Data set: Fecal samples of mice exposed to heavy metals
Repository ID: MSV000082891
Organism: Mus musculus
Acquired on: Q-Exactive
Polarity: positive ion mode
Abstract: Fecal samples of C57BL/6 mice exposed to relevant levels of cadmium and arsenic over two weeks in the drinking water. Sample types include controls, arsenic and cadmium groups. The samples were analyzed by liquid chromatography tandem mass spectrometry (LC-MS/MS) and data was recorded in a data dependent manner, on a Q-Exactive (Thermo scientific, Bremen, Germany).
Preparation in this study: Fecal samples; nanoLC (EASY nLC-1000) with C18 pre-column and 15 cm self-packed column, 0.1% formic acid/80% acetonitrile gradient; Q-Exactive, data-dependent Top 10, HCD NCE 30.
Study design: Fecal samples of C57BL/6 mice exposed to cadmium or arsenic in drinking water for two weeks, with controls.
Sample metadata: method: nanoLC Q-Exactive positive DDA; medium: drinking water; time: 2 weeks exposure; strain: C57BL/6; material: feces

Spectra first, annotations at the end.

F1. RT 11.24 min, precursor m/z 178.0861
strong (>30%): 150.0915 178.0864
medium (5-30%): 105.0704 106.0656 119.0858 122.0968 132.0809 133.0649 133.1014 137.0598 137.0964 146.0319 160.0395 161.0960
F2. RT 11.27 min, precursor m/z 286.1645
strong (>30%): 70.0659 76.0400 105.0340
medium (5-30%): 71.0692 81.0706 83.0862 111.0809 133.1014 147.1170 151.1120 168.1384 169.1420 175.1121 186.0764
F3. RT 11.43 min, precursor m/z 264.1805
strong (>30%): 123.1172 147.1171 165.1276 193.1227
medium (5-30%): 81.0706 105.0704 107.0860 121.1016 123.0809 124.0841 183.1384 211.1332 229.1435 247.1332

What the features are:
F1 (178.0861): The ion is C10H12NO2+. Estimated probability 1.00.
Peaks: 105.0704 C8H9+; 106.0656 C7H8N+; 119.0858 C9H11+; 122.0968 C8H12N+; 132.0809 C9H10N+; 133.0649 C9H9O+; 137.0598 C8H9O2+; 150.0915 C9H12NO+; 178.0864 C10H12NO2+ (precursor)
F2 (286.1645): The ion is C14H24NO5+. Likely class: Carboxylic acids and derivatives. Estimated probability 0.98.
Peaks: 70.0659 C4H8N+; 76.0400 C2H6NO2+; 81.0706 C6H9+; 83.0862 C6H11+; 105.0340 C7H5O+; 111.0809 C7H11O+; 133.1014 C10H13+; 147.1170 C11H15+; 151.1120 C10H15O+; 168.1384 C10H18NO+; 175.1121 C12H15O+; 186.0764 C8H12NO4+
F3 (264.1805): Level 3: related to the [M+NH4]+ ion of 2-(6-hydroxyhexyl)-3-methylidenebutanedioic acid, C=C(C(=O)O)C(CCCCCCO)C(=O)O, with +CH4 (+16.0313 Da). 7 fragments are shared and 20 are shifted. Likely C12H22O5, observed as [M+NH4]+. The formula is firmer than the structure.
Peaks: 81.0706 C6H9+; 105.0704 C8H9+; 107.0860 C8H11+; 121.1016 C9H13+; 123.0809 C8H11O+; 123.1172 C9H15+; 147.1171 C11H15+; 165.1276 C11H17O+; 183.1384 C11H19O2+; 193.1227 C12H17O2+; 211.1332 C12H19O3+; 229.1435 C12H21O4+
